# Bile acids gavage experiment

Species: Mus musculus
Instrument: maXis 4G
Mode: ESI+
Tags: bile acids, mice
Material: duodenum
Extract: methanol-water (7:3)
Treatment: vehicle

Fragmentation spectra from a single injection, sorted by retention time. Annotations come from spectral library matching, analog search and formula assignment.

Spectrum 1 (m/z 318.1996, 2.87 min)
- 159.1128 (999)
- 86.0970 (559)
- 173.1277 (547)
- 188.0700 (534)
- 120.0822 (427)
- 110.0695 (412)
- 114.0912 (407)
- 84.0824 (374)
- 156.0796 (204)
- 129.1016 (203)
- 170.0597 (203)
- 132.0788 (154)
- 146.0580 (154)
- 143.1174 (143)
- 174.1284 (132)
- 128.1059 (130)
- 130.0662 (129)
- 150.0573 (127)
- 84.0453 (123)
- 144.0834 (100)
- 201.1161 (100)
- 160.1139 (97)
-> Likely formula C14H27N3O5 ([M+H]+, ion C14H28N3O5+).
Assigned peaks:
m/z 86.0970 C5H12N+
m/z 114.0912 C6H12NO+
m/z 128.1059 C7H14NO+
m/z 129.1016 C6H13N2O+
m/z 143.1174 C7H15N2O+
m/z 156.0796 C11H10N+
m/z 159.1128 C7H15N2O2+
m/z 170.0597 C11H8NO+
m/z 173.1277 C8H17N2O2+

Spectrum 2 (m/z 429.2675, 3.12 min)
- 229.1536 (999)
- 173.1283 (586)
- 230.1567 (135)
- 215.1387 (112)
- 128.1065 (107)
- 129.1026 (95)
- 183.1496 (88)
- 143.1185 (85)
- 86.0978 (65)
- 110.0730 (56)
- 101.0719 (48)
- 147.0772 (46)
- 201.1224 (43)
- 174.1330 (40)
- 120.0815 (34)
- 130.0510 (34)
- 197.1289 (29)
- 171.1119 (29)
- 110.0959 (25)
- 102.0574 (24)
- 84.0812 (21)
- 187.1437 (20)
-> Likely formula C20H36N4O6 ([M+H]+, ion C20H37N4O6+).
Candidates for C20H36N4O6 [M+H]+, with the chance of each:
CCC(C)C(NC(=O)C1CCCN1C(=O)C(NC(=O)C(N)C(C)O)C(C)C)C(=O)O (in silico) 0.07
CC(C)CC(NC(=O)C1CCCN1C(=O)C(NC(=O)C(N)C(C)O)C(C)C)C(=O)O (in silico) 0.06
something else 0.87
Assigned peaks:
m/z 128.1065 C7H14NO+
m/z 129.1026 C6H13N2O+
m/z 143.1185 C7H15N2O+
m/z 173.1283 C8H17N2O2+
m/z 183.1496 C10H19N2O+
m/z 201.1224 C9H17N2O3+
m/z 215.1387 C10H19N2O3+
m/z 229.1536 C11H21N2O3+

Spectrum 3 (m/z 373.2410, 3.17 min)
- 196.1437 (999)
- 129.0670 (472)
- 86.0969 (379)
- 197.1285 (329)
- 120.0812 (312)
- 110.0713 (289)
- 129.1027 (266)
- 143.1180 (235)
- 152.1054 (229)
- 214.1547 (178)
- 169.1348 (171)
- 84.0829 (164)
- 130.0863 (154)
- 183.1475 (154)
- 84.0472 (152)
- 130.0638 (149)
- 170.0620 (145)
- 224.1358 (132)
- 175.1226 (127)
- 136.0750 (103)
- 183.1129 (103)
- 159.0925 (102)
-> Likely formula C17H32N4O5 ([M+H]+, ion C17H33N4O5+).
Assigned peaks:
m/z 86.0969 C5H12N+
m/z 110.0713 C5H8N3+
m/z 120.0812 C8H10N+
m/z 129.1027 C6H13N2O+
m/z 130.0863 C6H12NO2+
m/z 136.0750 C8H10NO+
m/z 143.1180 C7H15N2O+
m/z 152.1054 C7H12N4+•
m/z 175.1226 C11H15N2+
m/z 183.1129 C9H15N2O2+
m/z 196.1437 C10H18N3O+
m/z 197.1285 C10H17N2O2+
m/z 214.1547 C10H20N3O2+

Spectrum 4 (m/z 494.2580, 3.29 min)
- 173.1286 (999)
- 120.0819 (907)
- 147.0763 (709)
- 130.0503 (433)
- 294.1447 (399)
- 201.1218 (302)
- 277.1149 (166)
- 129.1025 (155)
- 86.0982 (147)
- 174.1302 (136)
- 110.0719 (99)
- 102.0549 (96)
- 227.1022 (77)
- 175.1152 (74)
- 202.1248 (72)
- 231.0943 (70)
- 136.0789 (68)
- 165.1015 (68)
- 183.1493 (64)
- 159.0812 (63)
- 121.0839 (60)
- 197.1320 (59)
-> Likely formula C23H35N5O7 ([M+H]+, ion C23H36N5O7+).
Candidates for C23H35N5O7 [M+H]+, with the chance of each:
CCC(C)C(NC(=O)C(N)CO)C(=O)NC(Cc1ccccc1)C(=O)NC(CCC(N)=O)C(=O)O (in silico) 0.08
CC(C)CC(NC(=O)C(N)CO)C(=O)NC(Cc1ccccc1)C(=O)NC(CCC(N)=O)C(=O)O (in silico) 0.05
something else 0.87
Assigned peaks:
m/z 102.0549 C4H8NO2+
m/z 110.0719 C5H8N3+
m/z 129.1025 C6H13N2O+
m/z 130.0503 C5H8NO3+
m/z 147.0763 C5H11N2O3+
m/z 165.1015 C9H13N2O+
m/z 173.1286 C8H17N2O2+
m/z 183.1493 C10H19N2O+
m/z 197.1320 C15H17+
m/z 227.1022 C10H15N2O4+
m/z 231.0943 C4H15N4O7+
m/z 294.1447 C14H20N3O4+

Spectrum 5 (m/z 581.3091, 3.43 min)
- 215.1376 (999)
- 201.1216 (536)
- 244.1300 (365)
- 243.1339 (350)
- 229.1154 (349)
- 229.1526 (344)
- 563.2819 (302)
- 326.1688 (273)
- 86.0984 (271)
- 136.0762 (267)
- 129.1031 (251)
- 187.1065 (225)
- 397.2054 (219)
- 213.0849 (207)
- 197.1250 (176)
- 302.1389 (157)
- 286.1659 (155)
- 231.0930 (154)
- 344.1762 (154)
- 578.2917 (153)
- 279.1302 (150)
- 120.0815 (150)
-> No confident match or formula.

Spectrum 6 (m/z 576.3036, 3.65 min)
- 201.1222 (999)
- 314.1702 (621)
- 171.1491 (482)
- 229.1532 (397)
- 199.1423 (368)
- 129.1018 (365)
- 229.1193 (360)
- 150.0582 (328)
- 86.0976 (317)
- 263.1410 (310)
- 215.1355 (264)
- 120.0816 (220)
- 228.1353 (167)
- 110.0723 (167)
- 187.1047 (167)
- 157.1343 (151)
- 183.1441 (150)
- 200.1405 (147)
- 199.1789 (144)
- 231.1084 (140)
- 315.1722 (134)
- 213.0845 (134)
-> Likely formula C25H45N5O8S ([M+H]+, ion C25H46N5O8S+). Likely class: Carboxylic acids and derivatives.
Candidates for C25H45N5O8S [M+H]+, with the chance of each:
CSCCC(NC(=O)C(CC(C)C)NC(=O)C(CC(=O)O)NC(=O)C(NC(=O)C(N)C(C)C)C(C)C)C(=O)O (in silico) 0.09
CCC(C)C(NC(=O)C(CC(=O)O)NC(=O)C(NC(=O)C(N)C(C)C)C(C)C)C(=O)NC(CCSC)C(=O)O (in silico) 0.05
something else 0.86
Assigned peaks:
m/z 129.1018 C6H13N2O+
m/z 150.0582 C5H12NO2S+
m/z 171.1491 C9H19N2O+
m/z 201.1222 C9H17N2O3+
m/z 229.1193 C13H15N3O+•
m/z 229.1532 C11H21N2O3+
m/z 231.1084 C8H15N4O4+
m/z 314.1702 C14H24N3O5+

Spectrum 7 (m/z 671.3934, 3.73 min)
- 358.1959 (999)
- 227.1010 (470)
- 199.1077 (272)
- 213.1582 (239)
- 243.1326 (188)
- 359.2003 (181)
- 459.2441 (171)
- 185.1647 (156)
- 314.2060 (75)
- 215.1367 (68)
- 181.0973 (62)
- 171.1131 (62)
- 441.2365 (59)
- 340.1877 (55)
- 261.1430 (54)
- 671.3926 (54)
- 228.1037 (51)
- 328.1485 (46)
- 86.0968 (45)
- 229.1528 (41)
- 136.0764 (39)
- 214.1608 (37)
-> Likely formula C31H54N6O10 ([M+H]+, ion C31H55N6O10+).
Assigned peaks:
m/z 86.0968 C5H12N+
m/z 171.1131 C8H15N2O2+
m/z 181.0973 C9H13N2O2+
m/z 185.1647 C10H21N2O+
m/z 199.1077 C9H15N2O3+
m/z 243.1326 C11H19N2O4+
m/z 261.1430 C11H21N2O5+
m/z 314.2060 C15H28N3O4+
m/z 328.1485 C14H22N3O6+
m/z 358.1959 C16H28N3O6+
m/z 459.2441 C20H35N4O8+
m/z 671.3926 C31H55N6O10+ precursor

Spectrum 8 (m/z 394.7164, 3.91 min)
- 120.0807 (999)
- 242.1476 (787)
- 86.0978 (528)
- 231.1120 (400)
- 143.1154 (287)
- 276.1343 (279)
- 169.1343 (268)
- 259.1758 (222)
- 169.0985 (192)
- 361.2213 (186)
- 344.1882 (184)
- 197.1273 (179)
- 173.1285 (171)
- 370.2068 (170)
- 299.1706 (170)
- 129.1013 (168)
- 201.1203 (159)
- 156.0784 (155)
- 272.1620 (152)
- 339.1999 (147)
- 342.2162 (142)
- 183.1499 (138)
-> No annotation.

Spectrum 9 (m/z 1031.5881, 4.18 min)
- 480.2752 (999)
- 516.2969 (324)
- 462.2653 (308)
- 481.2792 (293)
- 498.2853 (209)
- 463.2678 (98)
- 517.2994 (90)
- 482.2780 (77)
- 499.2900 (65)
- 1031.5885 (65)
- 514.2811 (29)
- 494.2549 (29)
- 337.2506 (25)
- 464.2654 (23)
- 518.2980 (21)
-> Composition C52H91N2O14S2+; not identified further.

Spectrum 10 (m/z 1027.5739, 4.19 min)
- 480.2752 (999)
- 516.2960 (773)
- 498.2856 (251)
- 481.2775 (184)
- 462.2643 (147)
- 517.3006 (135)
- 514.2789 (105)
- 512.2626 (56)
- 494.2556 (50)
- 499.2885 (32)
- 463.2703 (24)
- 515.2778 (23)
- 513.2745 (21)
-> Unknown.

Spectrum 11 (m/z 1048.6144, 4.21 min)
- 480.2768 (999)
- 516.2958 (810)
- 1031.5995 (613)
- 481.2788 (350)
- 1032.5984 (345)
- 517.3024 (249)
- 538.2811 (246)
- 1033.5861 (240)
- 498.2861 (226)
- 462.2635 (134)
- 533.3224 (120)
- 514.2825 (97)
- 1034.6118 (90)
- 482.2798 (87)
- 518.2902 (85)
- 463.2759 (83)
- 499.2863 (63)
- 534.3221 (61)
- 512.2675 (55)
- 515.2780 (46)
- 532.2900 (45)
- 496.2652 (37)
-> Composition C52H94N3O14S2+; not identified further. Another ion of the same compound would help confirm this.
Assigned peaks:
m/z 1032.5984 C52H92N2O14S2+•
m/z 1033.5861 C51H91N3O14S2+•

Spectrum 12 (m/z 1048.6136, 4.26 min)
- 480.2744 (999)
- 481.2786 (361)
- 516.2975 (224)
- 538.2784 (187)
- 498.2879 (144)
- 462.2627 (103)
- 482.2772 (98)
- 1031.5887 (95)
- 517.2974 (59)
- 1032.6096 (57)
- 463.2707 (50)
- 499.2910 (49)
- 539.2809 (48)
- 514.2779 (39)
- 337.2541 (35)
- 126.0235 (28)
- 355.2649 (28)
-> Composition C52H94N3O14S2+; not identified further. Another ion of the same compound would help confirm this.
Assigned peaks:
m/z 1031.5887 C52H91N2O14S2+

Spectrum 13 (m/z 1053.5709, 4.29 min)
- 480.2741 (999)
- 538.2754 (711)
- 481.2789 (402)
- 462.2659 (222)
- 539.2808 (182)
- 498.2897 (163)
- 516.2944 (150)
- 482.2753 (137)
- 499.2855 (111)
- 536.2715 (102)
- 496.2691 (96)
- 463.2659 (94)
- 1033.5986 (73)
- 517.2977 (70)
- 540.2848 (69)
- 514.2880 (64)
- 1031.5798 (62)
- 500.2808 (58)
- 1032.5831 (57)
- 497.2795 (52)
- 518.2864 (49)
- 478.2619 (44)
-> Ion formula probably C52H90N2NaO14S2+.

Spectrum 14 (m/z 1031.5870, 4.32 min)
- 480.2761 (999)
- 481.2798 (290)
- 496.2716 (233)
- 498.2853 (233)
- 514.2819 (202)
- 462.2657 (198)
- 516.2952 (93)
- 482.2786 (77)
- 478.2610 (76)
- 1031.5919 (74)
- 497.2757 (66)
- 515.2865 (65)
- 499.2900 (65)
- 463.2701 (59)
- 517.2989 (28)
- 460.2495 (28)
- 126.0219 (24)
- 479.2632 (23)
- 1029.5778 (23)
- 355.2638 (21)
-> Composition C52H91N2O14S2+; not identified further.
Assigned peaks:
m/z 462.2657 C26H40NO4S+
m/z 1031.5919 C52H91N2O14S2+ precursor

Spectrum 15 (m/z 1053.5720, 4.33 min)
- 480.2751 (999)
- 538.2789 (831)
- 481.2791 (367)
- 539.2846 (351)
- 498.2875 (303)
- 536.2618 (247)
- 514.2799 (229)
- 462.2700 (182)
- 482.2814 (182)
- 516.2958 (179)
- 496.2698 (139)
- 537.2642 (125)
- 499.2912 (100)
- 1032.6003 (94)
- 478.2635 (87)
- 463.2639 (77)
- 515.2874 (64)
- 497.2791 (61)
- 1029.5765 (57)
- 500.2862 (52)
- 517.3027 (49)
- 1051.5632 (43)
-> Ion formula probably C52H90N2NaO14S2+.
Assigned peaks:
m/z 1029.5765 C52H89N2O14S2+

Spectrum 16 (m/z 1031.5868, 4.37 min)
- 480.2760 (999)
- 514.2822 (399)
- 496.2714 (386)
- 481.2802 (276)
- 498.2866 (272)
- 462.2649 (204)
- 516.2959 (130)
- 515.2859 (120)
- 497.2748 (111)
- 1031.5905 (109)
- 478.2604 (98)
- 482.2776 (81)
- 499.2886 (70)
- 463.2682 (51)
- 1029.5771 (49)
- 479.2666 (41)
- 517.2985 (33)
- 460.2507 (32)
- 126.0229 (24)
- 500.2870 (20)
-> Composition C52H91N2O14S2+; not identified further.

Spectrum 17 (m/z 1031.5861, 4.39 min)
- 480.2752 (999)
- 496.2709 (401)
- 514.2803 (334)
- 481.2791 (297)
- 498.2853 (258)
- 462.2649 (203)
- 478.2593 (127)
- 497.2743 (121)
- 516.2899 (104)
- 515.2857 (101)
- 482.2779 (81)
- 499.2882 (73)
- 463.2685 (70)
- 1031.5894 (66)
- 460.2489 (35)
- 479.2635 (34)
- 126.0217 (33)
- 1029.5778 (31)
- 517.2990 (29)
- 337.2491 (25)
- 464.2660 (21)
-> Composition C52H91N2O14S2+; not identified further.

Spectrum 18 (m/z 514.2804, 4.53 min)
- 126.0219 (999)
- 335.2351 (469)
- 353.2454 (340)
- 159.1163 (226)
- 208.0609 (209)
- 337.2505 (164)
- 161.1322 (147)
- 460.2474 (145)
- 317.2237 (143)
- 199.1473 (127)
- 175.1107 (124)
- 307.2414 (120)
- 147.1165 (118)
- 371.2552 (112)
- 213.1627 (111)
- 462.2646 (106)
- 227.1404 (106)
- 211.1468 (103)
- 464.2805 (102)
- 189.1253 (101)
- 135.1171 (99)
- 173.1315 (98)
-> Level 3: related to the [M+H-H2O]+ ion of taurohyocholic acid, CC(CCC(=O)NCCS(=O)(=O)O)C1CCC2C3C(O)C(O)C4CC(O)CCC4(C)C3CCC12C, with +O (+15.9949 Da). (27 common, 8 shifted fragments) Ion formula C26H44NO7S+. Reads as an extra oxygen (hydroxylated or oxidized form). The formula is firmer than the structure.
Assigned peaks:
m/z 126.0219 C2H8NO3S+
m/z 135.1171 C10H15+
m/z 147.1165 C11H15+
m/z 159.1163 C12H15+
m/z 161.1322 C12H17+
m/z 173.1315 C13H17+
m/z 175.1107 C12H15O+
m/z 199.1473 C15H19+
m/z 208.0609 C10H10NO4+
m/z 211.1468 C16H19+
m/z 213.1627 C16H21+
m/z 335.2351 C24H31O+
m/z 337.2505 C24H33O+
m/z 353.2454 C24H33O2+
m/z 371.2552 C24H35O3+

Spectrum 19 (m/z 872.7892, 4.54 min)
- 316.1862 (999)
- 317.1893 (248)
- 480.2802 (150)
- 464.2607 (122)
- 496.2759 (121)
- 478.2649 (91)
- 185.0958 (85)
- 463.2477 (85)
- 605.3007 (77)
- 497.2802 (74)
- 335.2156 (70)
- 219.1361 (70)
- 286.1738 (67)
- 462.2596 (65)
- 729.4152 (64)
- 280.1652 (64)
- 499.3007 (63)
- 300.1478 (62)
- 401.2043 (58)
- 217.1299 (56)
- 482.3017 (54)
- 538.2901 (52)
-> Unknown.

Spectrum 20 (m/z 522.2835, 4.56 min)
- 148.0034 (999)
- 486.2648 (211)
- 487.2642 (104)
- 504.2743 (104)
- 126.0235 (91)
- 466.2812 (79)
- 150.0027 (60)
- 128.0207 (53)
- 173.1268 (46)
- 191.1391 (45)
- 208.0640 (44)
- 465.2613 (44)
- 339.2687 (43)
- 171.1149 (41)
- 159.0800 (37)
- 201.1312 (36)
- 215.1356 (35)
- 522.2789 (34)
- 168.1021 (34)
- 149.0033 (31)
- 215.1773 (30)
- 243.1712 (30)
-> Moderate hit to Taurochenodeoxycholic acid, CC(CCC(=O)NCCS(=O)(=O)O)C1CCC2C3C(O)CC4CC(O)CCC4(C)C3CCC12C; C26H45NO6S as [M+Na]+. The formula is firmer than the structure. The isomer Taurodeoxycholic acid (CC(CCC(=O)NCCS(=O)(=O)O)C1CCC2C3CCC4CC(O)CCC4(C)C3CC(O)C12C) fits about as well.
Assigned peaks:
m/z 149.0033 C6H6NaOS+
m/z 150.0027 C3H4NO6+
m/z 208.0640 C7H14NO4S+
m/z 504.2743 C26H43NNaO5S+

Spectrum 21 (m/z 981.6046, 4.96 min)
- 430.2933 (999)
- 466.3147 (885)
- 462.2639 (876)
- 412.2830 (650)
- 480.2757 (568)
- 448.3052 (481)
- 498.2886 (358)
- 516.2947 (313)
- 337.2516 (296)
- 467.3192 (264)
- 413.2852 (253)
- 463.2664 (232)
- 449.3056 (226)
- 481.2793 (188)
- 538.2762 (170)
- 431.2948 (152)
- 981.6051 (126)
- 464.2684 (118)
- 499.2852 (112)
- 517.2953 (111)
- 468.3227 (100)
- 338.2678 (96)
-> Unknown.

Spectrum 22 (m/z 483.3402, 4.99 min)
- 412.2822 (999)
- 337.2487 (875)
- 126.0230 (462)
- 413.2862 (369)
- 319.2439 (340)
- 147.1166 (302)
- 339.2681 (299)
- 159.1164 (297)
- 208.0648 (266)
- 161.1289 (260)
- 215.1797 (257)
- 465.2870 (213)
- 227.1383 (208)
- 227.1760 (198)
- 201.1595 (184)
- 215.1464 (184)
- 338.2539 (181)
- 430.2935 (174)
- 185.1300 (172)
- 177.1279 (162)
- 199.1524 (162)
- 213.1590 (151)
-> [M+NH4]+ of C26H43NO6: glycocholic acid, CC(CCC(=O)NCC(=O)O)C1CCC2C3C(O)CC4CC(O)CCC4(C)C3CC(O)C12C, or an isomer much like it.
Candidates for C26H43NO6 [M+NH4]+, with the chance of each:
glycocholic acid, CC(CCC(=O)NCC(=O)O)C1CCC2C3C(O)CC4CC(O)CCC4(C)C3CC(O)C12C 0.29
CC(CCC(=O)NCC(=O)O)C1CCC2C3(O)CCC4CC(O)CCC4(C)C3CC(O)C12C 0.07
something else 0.64
Assigned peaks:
m/z 147.1166 C11H15+
m/z 159.1164 C12H15+
m/z 161.1289 C7H17N2O2+
m/z 177.1279 C12H17O+
m/z 201.1595 C10H21N2O2+
m/z 213.1590 C11H21N2O2+
m/z 215.1797 C16H23+
m/z 227.1383 C11H19N2O3+
m/z 227.1760 C12H23N2O2+
m/z 337.2487 C19H33N2O3+
m/z 339.2681 C24H35O+
m/z 412.2822 C26H38NO3+
m/z 430.2935 C26H40NO4+

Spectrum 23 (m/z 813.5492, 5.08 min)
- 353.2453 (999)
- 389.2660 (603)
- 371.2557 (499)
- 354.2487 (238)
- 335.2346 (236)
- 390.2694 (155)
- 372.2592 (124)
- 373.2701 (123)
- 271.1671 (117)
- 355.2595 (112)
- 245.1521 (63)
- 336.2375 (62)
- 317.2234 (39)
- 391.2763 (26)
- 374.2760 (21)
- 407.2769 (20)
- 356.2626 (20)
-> Composition C48H77O10+; not identified further. Likely class: Steroids and steroid derivatives.
Assigned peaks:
m/z 245.1521 C16H21O2+
m/z 271.1671 C18H23O2+
m/z 335.2346 C24H31O+
m/z 353.2453 C24H33O2+
m/z 371.2557 C24H35O3+
m/z 389.2660 C24H37O4+

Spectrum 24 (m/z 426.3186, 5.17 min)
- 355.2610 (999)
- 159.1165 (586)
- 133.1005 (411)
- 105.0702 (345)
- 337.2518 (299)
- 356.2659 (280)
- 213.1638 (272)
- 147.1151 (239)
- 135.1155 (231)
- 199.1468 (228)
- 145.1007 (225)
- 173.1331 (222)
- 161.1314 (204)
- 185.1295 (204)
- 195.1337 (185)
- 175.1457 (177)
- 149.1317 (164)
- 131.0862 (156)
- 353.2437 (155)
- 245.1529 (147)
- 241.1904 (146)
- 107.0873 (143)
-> Composition C24H44NO5+; not identified further.
Assigned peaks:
m/z 105.0702 C8H9+
m/z 133.1005 C10H13+
m/z 135.1155 C10H15+
m/z 145.1007 C11H13+
m/z 149.1317 C11H17+
m/z 159.1165 C12H15+
m/z 161.1314 C12H17+
m/z 173.1331 C13H17+
m/z 199.1468 C15H19+
m/z 213.1638 C16H21+
m/z 337.2518 C24H33O+
m/z 355.2610 C24H35O2+

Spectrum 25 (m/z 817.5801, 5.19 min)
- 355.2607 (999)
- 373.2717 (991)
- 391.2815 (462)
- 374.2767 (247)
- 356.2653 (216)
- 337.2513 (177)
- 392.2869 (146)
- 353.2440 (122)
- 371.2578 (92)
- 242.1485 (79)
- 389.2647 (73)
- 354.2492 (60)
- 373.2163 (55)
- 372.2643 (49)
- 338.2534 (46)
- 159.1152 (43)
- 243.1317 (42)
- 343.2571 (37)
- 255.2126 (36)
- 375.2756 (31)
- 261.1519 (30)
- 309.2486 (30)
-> Composition C48H81O10+; not identified further.
Assigned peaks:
m/z 337.2513 C24H33O+
m/z 355.2607 C24H35O2+
m/z 371.2578 C24H35O3+
m/z 373.2163 C26H29O2+
m/z 373.2717 C24H37O3+
m/z 391.2815 C24H39O4+
